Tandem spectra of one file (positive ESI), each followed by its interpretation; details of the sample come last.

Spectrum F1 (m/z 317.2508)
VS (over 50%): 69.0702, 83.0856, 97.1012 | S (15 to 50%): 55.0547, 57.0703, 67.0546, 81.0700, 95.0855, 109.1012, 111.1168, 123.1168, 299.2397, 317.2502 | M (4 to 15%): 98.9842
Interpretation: Tentative composition C18H37O2S+. Retention 373 s.
Ranked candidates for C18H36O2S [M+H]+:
  17-methylsulfinylheptadecan-2-one, CC(=O)CCCCCCCCCCCCCCCS(C)=O: 15%
  something else: 85%
Peak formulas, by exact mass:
  55.0547 C4H7+
  57.0703 C4H9+
  67.0546 C5H7+
  69.0702 C5H9+
  81.0700 C6H9+
  83.0856 C6H11+
  95.0855 C7H11+
  97.1012 C7H13+
  109.1012 C8H13+
  111.1168 C8H15+
  123.1168 C9H15+
  299.2397 C18H35OS+ (loss of H2O)
  317.2502 C18H37O2S+ (precursor)

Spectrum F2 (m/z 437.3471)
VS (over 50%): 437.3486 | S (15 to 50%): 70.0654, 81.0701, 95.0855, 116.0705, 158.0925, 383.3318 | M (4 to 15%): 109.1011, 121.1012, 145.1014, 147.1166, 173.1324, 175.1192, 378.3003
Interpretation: C24H44N4O3, [M+H]+: FA 18:2 amide of arginine or an isomer (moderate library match). Retention 360 s.
Peak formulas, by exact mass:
  70.0654 C4H8N+
  81.0701 C6H9+
  95.0855 C7H11+
  109.1011 C8H13+
  116.0705 C5H10NO2+
  145.1014 C11H13+
  147.1166 C11H15+
  158.0925 C6H12N3O2+
  173.1324 C13H17+
  175.1192 C6H15N4O2+
  378.3003 C23H40NO3+ (loss of CH5N3)
  437.3486 C24H45N4O3+ (precursor)

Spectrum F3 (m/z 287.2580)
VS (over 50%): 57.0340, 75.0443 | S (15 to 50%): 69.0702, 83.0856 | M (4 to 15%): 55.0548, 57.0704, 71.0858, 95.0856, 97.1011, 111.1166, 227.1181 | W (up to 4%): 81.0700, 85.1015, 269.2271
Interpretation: Likely formula C17H34O3 ([M+H]+, ion C17H35O3+). Retention 373 s.
Peak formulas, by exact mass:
  55.0548 C4H7+
  57.0340 C3H5O+
  57.0704 C4H9+
  69.0702 C5H9+
  71.0858 C5H11+
  75.0443 C3H7O2+
  83.0856 C6H11+
  95.0856 C7H11+
  97.1011 C7H13+
  111.1166 C8H15+

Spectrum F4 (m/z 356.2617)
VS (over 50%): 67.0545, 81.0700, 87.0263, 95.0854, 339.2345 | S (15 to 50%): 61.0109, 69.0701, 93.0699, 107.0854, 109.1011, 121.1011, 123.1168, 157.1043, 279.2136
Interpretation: Formula C20H37NO2S ([M+H]+), rings plus double bonds: 3. No structure assigned. Retention 359 s.
Peak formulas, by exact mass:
  61.0109 C2H5S+
  67.0545 C5H7+
  69.0701 C5H9+
  81.0700 C6H9+
  87.0263 C4H7S+
  93.0699 C7H9+
  95.0854 C7H11+
  107.0854 C8H11+
  109.1011 C8H13+
  123.1168 C9H15+
  157.1043 C9H17S+
  279.2136 C18H31S+ (loss of C2H7NO2)
  339.2345 C20H35O2S+ (loss of NH3)

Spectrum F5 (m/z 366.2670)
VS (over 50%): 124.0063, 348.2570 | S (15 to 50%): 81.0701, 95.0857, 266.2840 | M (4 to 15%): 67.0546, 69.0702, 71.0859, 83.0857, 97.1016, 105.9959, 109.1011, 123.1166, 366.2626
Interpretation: Likely formula C18H39NO4S ([M+H]+, ion C18H40NO4S+). Retention 368 s.
Ranked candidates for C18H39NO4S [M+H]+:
  2-amino-3-hydroxy-octadecane-1-sulfonate, CCCCCCCCCCCCCCCC(O)C(N)CS(=O)(=O)O: 49%
  something else: 51%
Peak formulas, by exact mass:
  67.0546 C5H7+
  69.0702 C5H9+
  71.0859 C5H11+
  81.0701 C6H9+
  83.0857 C6H11+
  95.0857 C7H11+
  97.1016 C7H13+
  105.9959 C2H4NO2S+
  109.1011 C8H13+
  123.1166 C9H15+
  124.0063 C2H6NO3S+
  266.2840 C18H36N+ (loss of H4O4S)
  348.2570 C18H38NO3S+ (loss of H2O)

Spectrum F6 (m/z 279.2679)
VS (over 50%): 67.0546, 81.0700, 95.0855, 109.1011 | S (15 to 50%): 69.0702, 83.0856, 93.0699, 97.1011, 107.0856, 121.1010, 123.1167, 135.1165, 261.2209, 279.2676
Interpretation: Composition C19H35O+; not identified further. Retention 355 s.
Peak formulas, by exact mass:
  67.0546 C5H7+
  69.0702 C5H9+
  81.0700 C6H9+
  83.0856 C6H11+
  93.0699 C7H9+
  95.0855 C7H11+
  97.1011 C7H13+
  107.0856 C8H11+
  109.1011 C8H13+
  123.1167 C9H15+
  279.2676 C19H35O+ (precursor)

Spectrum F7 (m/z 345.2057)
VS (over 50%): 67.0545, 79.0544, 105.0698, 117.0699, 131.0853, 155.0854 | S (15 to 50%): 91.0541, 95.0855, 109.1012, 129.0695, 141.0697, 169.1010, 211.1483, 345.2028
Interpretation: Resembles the [M+H-H2O]+ spectrum of Iloprost (CC#CCC(C)C(O)C=CC1C(O)CC2CC(=CCCCC(=O)O)CC21, m/z 343.2268); the precursor differs by +O -CH2. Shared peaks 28, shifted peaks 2. Ion formula C21H29O4+. Treat the relationship as a lead only. Retention 361 s.
Peak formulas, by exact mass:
  67.0545 C5H7+
  79.0544 C6H7+
  91.0541 C7H7+
  95.0855 C7H11+
  105.0698 C8H9+
  109.1012 C8H13+
  117.0699 C9H9+
  129.0695 C10H9+
  131.0853 C10H11+
  141.0697 C11H9+
  155.0854 C12H11+
  169.1010 C13H13+
  345.2028 C21H29O4+ (precursor)

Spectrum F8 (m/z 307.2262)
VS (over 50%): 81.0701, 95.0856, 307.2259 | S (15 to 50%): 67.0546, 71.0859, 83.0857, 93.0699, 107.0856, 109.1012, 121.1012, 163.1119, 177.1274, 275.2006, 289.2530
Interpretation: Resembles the [M+H]+ spectrum of FA 18:3 methyl ester (m/z 293.2475); the precursor differs by +O -H2. 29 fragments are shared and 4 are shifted. Likely C19H30O3, observed as [M+H]+. The scaffold is a hypothesis. Retention 368 s.
Peak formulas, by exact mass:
  67.0546 C5H7+
  71.0859 C5H11+
  81.0701 C6H9+
  83.0857 C6H11+
  93.0699 C7H9+
  95.0856 C7H11+
  107.0856 C8H11+
  109.1012 C8H13+
  163.1119 C11H15O+
  177.1274 C12H17O+
  275.2006 C18H27O2+ (loss of CH4O)
  307.2259 C19H31O3+ (precursor)

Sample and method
Source given for the study: environmental samples
Mass spectrometer: Q Exactive
Method: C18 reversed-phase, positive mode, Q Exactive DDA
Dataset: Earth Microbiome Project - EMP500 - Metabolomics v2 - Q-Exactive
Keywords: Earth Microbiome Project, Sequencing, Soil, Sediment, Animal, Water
